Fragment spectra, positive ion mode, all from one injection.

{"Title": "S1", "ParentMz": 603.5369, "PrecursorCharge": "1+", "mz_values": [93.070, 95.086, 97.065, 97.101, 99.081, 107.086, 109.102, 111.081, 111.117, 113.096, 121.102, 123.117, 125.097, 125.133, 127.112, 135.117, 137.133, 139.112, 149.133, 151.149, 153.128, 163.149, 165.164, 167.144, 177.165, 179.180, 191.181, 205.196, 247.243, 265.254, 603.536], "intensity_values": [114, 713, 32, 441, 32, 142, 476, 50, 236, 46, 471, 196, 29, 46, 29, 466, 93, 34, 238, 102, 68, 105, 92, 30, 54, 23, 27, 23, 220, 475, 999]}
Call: Likely formula C39H72O5 ([M+H-H2O]+, ion C39H71O4+). Confidence 0.96. Observed at 25.9 min.
Peak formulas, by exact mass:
  603.536 precursor
  265.254 C18H33O+
  247.243 C18H31+
  177.165 C13H21+
  167.144 C11H19O+
  165.164 C12H21+
  163.149 C12H19+
  153.128 C10H17O+
  151.149 C11H19+
  149.133 C11H17+
  139.112 C9H15O+
  137.133 C10H17+
  135.117 C10H15+
  127.112 C8H15O+
  125.133 C9H17+
  125.097 C8H13O+
  123.117 C9H15+
  121.102 C9H13+
  113.096 C7H13O+
  111.117 C8H15+
  111.081 C7H11O+
  109.102 C8H13+
  107.086 C8H11+
  99.081 C6H11O+
  97.101 C7H13+
  97.065 C6H9O+
  95.086 C7H11+
  93.070 C7H9+

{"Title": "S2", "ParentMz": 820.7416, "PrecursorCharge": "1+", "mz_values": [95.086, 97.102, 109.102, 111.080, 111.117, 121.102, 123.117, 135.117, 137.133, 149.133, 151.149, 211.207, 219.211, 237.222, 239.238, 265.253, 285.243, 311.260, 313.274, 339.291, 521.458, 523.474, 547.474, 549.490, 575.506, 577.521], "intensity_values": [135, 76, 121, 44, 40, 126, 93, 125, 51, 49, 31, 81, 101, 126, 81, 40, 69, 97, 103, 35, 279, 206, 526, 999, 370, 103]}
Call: Lipid: TG 48:2 (C51H94O6, [M+NH4]+). Observed at 27.4 min.
Peak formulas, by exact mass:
  577.521 C37H69O4+
  575.506 C37H67O4+
  549.490 C35H65O4+
  547.474 C35H63O4+
  523.474 C33H63O4+
  521.458 C33H61O4+
  313.274 C19H37O3+
  311.260 C19H35O3+
  285.243 C17H33O3+
  239.238 C16H31O+
  237.222 C16H29O+
  219.211 C16H27+
  211.207 C14H27O+
  149.133 C11H17+
  137.133 C10H17+
  135.117 C10H15+
  123.117 C9H15+
  121.102 C9H13+
  111.080 C7H11O+
  109.102 C8H13+
  97.102 C7H13+
  95.086 C7H11+

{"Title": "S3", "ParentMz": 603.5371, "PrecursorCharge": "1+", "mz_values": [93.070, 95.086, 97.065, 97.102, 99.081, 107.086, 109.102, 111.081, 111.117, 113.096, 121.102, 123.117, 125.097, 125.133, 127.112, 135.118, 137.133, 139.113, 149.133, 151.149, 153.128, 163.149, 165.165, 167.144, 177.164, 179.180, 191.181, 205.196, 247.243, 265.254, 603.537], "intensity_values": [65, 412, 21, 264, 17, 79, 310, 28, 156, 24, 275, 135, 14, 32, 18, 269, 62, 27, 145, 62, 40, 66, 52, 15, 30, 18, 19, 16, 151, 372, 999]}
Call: Likely formula C39H72O5 ([M+H-H2O]+, ion C39H71O4+). Confidence 0.96. Observed at 26.1 min.
Peak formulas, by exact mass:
  603.537 precursor
  265.254 C18H33O+
  247.243 C18H31+
  191.181 C14H23+
  179.180 C13H23+
  177.164 C13H21+
  165.165 C12H21+
  163.149 C12H19+
  153.128 C10H17O+
  151.149 C11H19+
  149.133 C11H17+
  139.113 C9H15O+
  137.133 C10H17+
  135.118 C10H15+
  127.112 C8H15O+
  125.133 C9H17+
  123.117 C9H15+
  121.102 C9H13+
  113.096 C7H13O+
  111.117 C8H15+
  111.081 C7H11O+
  109.102 C8H13+
  107.086 C8H11+
  99.081 C6H11O+
  97.102 C7H13+
  97.065 C6H9O+
  95.086 C7H11+
  93.070 C7H9+

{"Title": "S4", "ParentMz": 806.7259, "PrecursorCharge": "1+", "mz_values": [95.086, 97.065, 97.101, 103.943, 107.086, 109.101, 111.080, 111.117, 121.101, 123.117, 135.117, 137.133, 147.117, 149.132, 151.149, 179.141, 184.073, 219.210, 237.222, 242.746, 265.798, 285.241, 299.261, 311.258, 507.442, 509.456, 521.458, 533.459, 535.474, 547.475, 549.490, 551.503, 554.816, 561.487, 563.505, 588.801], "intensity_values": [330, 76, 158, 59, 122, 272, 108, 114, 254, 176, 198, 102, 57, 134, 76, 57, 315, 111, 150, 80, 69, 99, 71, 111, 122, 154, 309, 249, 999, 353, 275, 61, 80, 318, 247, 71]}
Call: triacylglycerol; TG 47:2; C50H92O6; [M+NH4]+. Observed at 27.1 min.
Peak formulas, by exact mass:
  563.505 C36H67O4+
  561.487 C36H65O4+
  551.503 C35H67O4+
  549.490 C35H65O4+
  547.475 C35H63O4+
  535.474 C34H63O4+
  533.459 C34H61O4+
  521.458 C33H61O4+
  509.456 C32H61O4+
  507.442 C32H59O4+
  311.258 C19H35O3+
  237.222 C16H29O+
  219.210 C16H27+
  151.149 C11H19+
  149.132 C11H17+
  147.117 C11H15+
  137.133 C10H17+
  135.117 C10H15+
  123.117 C9H15+
  121.101 C9H13+
  111.117 C8H15+
  111.080 C7H11O+
  109.101 C8H13+
  107.086 C8H11+
  97.101 C7H13+
  97.065 C6H9O+
  95.086 C7H11+

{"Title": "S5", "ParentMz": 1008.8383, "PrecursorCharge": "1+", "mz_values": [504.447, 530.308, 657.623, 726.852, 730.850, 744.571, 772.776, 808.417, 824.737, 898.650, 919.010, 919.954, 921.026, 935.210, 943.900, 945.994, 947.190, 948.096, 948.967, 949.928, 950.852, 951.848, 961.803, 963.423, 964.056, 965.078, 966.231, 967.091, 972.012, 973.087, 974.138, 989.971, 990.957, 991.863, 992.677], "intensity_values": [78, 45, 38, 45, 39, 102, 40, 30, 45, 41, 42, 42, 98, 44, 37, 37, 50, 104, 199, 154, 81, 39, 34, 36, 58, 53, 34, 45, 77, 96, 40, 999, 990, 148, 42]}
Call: Unassigned. Observed at 27.2 min.

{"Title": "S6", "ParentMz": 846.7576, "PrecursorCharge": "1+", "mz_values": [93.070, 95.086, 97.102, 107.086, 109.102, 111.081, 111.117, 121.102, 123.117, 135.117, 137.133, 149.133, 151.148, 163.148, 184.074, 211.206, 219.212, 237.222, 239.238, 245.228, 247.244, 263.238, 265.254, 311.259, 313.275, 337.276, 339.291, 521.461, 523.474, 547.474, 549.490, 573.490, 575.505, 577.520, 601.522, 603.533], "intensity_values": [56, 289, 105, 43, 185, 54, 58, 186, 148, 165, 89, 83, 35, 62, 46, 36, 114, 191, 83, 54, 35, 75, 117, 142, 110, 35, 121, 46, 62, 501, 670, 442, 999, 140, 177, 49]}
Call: Lipid: TG 50:3 (C53H96O6, [M+NH4]+). Observed at 27.4 min.
Peak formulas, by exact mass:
  603.533 C39H71O4+
  601.522 C39H69O4+
  577.520 C37H69O4+
  575.505 C37H67O4+
  573.490 C37H65O4+
  549.490 C35H65O4+
  547.474 C35H63O4+
  523.474 C33H63O4+
  521.461 C33H61O4+
  339.291 C21H39O3+
  313.275 C19H37O3+
  311.259 C19H35O3+
  265.254 C18H33O+
  263.238 C18H31O+
  245.228 C18H29+
  239.238 C16H31O+
  237.222 C16H29O+
  219.212 C16H27+
  163.148 C12H19+
  149.133 C11H17+
  137.133 C10H17+
  135.117 C10H15+
  123.117 C9H15+
  121.102 C9H13+
  111.117 C8H15+
  111.081 C7H11O+
  109.102 C8H13+
  107.086 C8H11+
  97.102 C7H13+
  95.086 C7H11+
  93.070 C7H9+

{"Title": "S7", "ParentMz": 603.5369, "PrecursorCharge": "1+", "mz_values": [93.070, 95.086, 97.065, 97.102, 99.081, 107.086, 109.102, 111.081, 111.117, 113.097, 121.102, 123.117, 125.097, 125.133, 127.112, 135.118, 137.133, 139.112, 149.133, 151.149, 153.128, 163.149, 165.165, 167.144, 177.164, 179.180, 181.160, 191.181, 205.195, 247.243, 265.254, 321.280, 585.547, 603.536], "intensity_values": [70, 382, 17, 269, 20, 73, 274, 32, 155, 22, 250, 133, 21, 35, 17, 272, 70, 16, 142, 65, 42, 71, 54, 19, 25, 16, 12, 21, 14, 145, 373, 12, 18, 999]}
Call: Likely formula C39H72O5 ([M+H-H2O]+, ion C39H71O4+). Class: Glycerolipids. Confidence 0.96. Observed at 26.2 min.
Peak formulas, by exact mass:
  603.536 precursor
  265.254 C18H33O+
  247.243 C18H31+
  191.181 C14H23+
  179.180 C13H23+
  177.164 C13H21+
  167.144 C11H19O+
  165.165 C12H21+
  163.149 C12H19+
  153.128 C10H17O+
  151.149 C11H19+
  149.133 C11H17+
  139.112 C9H15O+
  137.133 C10H17+
  135.118 C10H15+
  127.112 C8H15O+
  125.133 C9H17+
  125.097 C8H13O+
  123.117 C9H15+
  121.102 C9H13+
  113.097 C7H13O+
  111.117 C8H15+
  111.081 C7H11O+
  109.102 C8H13+
  107.086 C8H11+
  99.081 C6H11O+
  97.102 C7H13+
  97.065 C6H9O+
  95.086 C7H11+
  93.070 C7H9+

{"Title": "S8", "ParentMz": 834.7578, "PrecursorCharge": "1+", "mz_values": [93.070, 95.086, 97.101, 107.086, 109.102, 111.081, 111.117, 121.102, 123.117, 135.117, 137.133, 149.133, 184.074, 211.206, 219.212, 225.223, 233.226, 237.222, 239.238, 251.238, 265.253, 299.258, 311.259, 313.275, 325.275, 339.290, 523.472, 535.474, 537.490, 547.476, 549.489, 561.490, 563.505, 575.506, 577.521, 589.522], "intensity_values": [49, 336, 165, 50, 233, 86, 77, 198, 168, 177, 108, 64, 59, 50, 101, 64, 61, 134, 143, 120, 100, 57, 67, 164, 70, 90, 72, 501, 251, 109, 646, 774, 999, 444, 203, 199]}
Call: Level 3: TG 49:2 | C52H96O6 | [M+NH4]+. Observed at 27.6 min.
Peak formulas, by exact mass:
  589.522 C38H69O4+
  577.521 C37H69O4+
  575.506 C37H67O4+
  563.505 C36H67O4+
  561.490 C36H65O4+
  549.489 C35H65O4+
  547.476 C35H63O4+
  537.490 C34H65O4+
  535.474 C34H63O4+
  523.472 C33H63O4+
  339.290 C21H39O3+
  325.275 C20H37O3+
  313.275 C19H37O3+
  311.259 C19H35O3+
  299.258 C18H35O3+
  265.253 C18H33O+
  251.238 C17H31O+
  239.238 C16H31O+
  237.222 C16H29O+
  233.226 C17H29+
  225.223 C15H29O+
  219.212 C16H27+
  211.206 C14H27O+
  149.133 C11H17+
  137.133 C10H17+
  135.117 C10H15+
  123.117 C9H15+
  121.102 C9H13+
  111.117 C8H15+
  111.081 C7H11O+
  109.102 C8H13+
  107.086 C8H11+
  97.101 C7H13+
  95.086 C7H11+
  93.070 C7H9+

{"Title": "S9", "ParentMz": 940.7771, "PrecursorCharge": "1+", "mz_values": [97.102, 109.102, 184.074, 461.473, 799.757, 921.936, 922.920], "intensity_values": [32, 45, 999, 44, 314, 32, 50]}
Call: The ion is C55H107NO8P+. Confidence 0.99. Observed at 27.1 min.
Peak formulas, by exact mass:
  799.757 C53H99O4+ loss of C2H8NO4P
  461.473 C32H61O+
  184.074 C5H15NO4P+
  109.102 C8H13+

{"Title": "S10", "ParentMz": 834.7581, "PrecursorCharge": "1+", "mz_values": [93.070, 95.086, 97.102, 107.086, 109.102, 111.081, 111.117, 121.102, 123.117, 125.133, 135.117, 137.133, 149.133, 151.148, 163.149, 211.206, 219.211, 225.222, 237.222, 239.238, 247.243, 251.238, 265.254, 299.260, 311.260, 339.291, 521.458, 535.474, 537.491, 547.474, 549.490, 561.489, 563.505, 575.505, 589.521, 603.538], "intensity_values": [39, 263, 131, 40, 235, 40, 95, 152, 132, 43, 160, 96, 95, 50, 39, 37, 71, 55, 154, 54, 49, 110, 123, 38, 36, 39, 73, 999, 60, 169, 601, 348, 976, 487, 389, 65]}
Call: Level 3: TG 49:2 | C52H96O6 | [M+NH4]+. Only the total of carbons and double bonds is known. Observed at 27.5 min.
Peak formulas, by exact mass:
  603.538 C39H71O4+
  589.521 C38H69O4+
  575.505 C37H67O4+
  563.505 C36H67O4+
  561.489 C36H65O4+
  549.490 C35H65O4+
  547.474 C35H63O4+
  537.491 C34H65O4+
  535.474 C34H63O4+
  521.458 C33H61O4+
  265.254 C18H33O+
  251.238 C17H31O+
  247.243 C18H31+
  239.238 C16H31O+
  237.222 C16H29O+
  225.222 C15H29O+
  219.211 C16H27+
  151.148 C11H19+
  149.133 C11H17+
  137.133 C10H17+
  135.117 C10H15+
  125.133 C9H17+
  123.117 C9H15+
  121.102 C9H13+
  111.117 C8H15+
  111.081 C7H11O+
  109.102 C8H13+
  97.102 C7H13+
  95.086 C7H11+

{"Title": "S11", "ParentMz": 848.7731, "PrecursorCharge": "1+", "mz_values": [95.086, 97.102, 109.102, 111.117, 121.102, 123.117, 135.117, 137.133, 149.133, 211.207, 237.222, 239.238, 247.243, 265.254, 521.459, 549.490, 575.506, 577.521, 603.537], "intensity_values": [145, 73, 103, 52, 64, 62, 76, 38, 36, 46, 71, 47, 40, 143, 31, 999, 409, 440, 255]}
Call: [M+NH4]+ of TG 50:2, C53H98O6 (rule-based lipid annotation). Observed at 27.7 min.
Peak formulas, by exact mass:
  603.537 C39H71O4+
  577.521 C37H69O4+
  575.506 C37H67O4+
  549.490 C35H65O4+
  265.254 C18H33O+
  247.243 C18H31+
  239.238 C16H31O+
  237.222 C16H29O+
  211.207 C14H27O+
  135.117 C10H15+
  123.117 C9H15+
  121.102 C9H13+
  111.117 C8H15+
  109.102 C8H13+
  97.102 C7H13+
  95.086 C7H11+

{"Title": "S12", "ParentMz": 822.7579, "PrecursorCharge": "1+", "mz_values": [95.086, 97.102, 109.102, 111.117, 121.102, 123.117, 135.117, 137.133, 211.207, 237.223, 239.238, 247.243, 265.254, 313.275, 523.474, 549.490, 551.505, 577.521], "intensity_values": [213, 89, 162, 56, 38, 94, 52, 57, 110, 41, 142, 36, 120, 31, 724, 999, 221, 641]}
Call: Level 3: TG 48:1 | C51H96O6 | [M+NH4]+. Observed at 27.7 min.
Peak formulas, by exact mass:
  577.521 C37H69O4+
  551.505 C35H67O4+
  549.490 C35H65O4+
  523.474 C33H63O4+
  265.254 C18H33O+
  239.238 C16H31O+
  237.223 C16H29O+
  211.207 C14H27O+
  137.133 C10H17+
  135.117 C10H15+
  123.117 C9H15+
  111.117 C8H15+
  109.102 C8H13+
  97.102 C7H13+
  95.086 C7H11+

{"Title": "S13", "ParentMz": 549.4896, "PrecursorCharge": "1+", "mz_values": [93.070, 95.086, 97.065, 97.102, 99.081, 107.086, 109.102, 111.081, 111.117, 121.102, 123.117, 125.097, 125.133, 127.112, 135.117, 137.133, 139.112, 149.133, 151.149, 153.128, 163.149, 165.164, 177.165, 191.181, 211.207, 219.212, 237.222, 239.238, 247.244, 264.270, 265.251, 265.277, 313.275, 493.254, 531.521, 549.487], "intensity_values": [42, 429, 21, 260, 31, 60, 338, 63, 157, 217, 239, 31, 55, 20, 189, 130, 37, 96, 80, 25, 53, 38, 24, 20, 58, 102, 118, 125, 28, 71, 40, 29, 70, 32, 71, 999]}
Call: Likely formula C35H66O5 ([M+H-H2O]+, ion C35H65O4+). Class: Glycerolipids. Confidence 0.91. Observed at 27.4 min.
Peak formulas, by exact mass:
  549.487 precursor
  313.275 C19H37O3+
  247.244 C18H31+
  239.238 C16H31O+
  237.222 C16H29O+
  219.212 C16H27+
  211.207 C14H27O+
  191.181 C14H23+
  177.165 C13H21+
  165.164 C12H21+
  163.149 C12H19+
  153.128 C10H17O+
  151.149 C11H19+
  149.133 C11H17+
  139.112 C9H15O+
  137.133 C10H17+
  135.117 C10H15+
  127.112 C8H15O+
  125.133 C9H17+
  125.097 C8H13O+
  123.117 C9H15+
  121.102 C9H13+
  111.117 C8H15+
  111.081 C7H11O+
  109.102 C8H13+
  107.086 C8H11+
  99.081 C6H11O+
  97.102 C7H13+
  97.065 C6H9O+
  95.086 C7H11+
  93.070 C7H9+

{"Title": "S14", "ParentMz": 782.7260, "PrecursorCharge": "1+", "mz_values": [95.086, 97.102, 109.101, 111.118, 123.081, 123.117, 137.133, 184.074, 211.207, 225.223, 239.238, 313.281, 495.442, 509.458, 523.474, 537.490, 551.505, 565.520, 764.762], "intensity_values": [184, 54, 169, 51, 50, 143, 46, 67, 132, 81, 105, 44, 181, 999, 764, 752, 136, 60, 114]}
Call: Lipid: TG 45:0 (C48H92O6, [M+NH4]+). Observed at 27.5 min.
Peak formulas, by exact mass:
  565.520 C36H69O4+
  551.505 C35H67O4+
  537.490 C34H65O4+
  523.474 C33H63O4+
  509.458 C32H61O4+
  495.442 C31H59O4+
  239.238 C16H31O+
  225.223 C15H29O+
  211.207 C14H27O+
  137.133 C10H17+
  123.117 C9H15+
  123.081 C8H11O+
  111.118 C8H15+
  109.101 C8H13+
  97.102 C7H13+
  95.086 C7H11+

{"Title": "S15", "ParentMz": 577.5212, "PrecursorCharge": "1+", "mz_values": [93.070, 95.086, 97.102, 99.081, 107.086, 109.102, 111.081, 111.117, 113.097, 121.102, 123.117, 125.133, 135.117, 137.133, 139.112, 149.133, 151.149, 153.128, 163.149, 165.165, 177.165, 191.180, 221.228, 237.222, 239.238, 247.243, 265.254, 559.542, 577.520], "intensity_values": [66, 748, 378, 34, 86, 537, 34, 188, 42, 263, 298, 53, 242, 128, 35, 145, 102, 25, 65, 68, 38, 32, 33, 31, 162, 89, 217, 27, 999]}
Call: The ion is C37H69O4+. Class: Glycerolipids. Confidence 1.00. Observed at 26.2 min.
Peak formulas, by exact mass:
  577.520 precursor
  265.254 C18H33O+
  247.243 C18H31+
  239.238 C16H31O+
  237.222 C16H29O+
  221.228 C16H29+
  191.180 C14H23+
  177.165 C13H21+
  165.165 C12H21+
  163.149 C12H19+
  151.149 C11H19+
  149.133 C11H17+
  139.112 C9H15O+
  137.133 C10H17+
  135.117 C10H15+
  125.133 C9H17+
  123.117 C9H15+
  121.102 C9H13+
  113.097 C7H13O+
  111.117 C8H15+
  111.081 C7H11O+
  109.102 C8H13+
  107.086 C8H11+
  99.081 C6H11O+
  97.102 C7H13+
  95.086 C7H11+
  93.070 C7H9+

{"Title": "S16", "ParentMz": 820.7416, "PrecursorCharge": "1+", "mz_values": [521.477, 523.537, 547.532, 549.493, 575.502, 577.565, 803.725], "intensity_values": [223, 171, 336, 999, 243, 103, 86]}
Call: The ion is C51H98NO6+. Class: Glycerolipids. Confidence 1.00. Observed at 27.4 min.
Peak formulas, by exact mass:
  575.502 C37H67O4+
  549.493 C35H65O4+

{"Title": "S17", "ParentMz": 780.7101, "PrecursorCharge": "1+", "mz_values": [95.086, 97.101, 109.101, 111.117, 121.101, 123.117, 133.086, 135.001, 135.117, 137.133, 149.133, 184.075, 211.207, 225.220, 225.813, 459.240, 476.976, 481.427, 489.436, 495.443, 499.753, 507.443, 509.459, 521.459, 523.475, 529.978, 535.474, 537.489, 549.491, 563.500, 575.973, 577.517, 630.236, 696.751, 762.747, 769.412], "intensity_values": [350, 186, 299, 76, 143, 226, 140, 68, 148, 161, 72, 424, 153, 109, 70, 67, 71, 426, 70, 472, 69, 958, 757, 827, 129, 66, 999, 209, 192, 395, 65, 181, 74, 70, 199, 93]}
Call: [M+NH4]+ of TG 45:1, C48H90O6 (rule-based lipid annotation). Sum composition; the individual chains are not resolved. Observed at 27.0 min.
Peak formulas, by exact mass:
  549.491 C35H65O4+
  537.489 C34H65O4+
  535.474 C34H63O4+
  523.475 C33H63O4+
  521.459 C33H61O4+
  509.459 C32H61O4+
  507.443 C32H59O4+
  495.443 C31H59O4+
  481.427 C30H57O4+
  211.207 C14H27O+
  149.133 C11H17+
  137.133 C10H17+
  135.117 C10H15+
  123.117 C9H15+
  121.101 C9H13+
  111.117 C8H15+
  109.101 C8H13+
  97.101 C7H13+
  95.086 C7H11+

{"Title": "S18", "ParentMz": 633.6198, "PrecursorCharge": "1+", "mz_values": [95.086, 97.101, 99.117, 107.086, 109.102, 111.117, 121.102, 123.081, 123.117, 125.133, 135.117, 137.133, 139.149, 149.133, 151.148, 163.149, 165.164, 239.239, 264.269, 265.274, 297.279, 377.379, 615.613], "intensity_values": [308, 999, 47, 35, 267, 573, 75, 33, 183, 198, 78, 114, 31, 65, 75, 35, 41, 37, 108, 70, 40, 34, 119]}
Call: Level 4: C42H80O3 | [M+H]+. Observed at 26.3 min.
Peak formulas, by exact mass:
  615.613 C42H79O2+ loss of H2O
  165.164 C12H21+
  151.148 C11H19+
  149.133 C11H17+
  137.133 C10H17+
  135.117 C10H15+
  125.133 C9H17+
  123.117 C9H15+
  121.102 C9H13+
  111.117 C8H15+
  109.102 C8H13+
  99.117 C7H15+
  97.101 C7H13+
  95.086 C7H11+

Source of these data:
Sample origin: Homo sapiens
Acquired on: LTQ Orbitrap Velos
Study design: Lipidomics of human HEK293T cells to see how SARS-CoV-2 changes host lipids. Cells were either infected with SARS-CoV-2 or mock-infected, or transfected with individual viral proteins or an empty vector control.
Treatment: mock infection
Time: 24 h
Strain: HEK293T-ACE2
Material: cells
Dataset: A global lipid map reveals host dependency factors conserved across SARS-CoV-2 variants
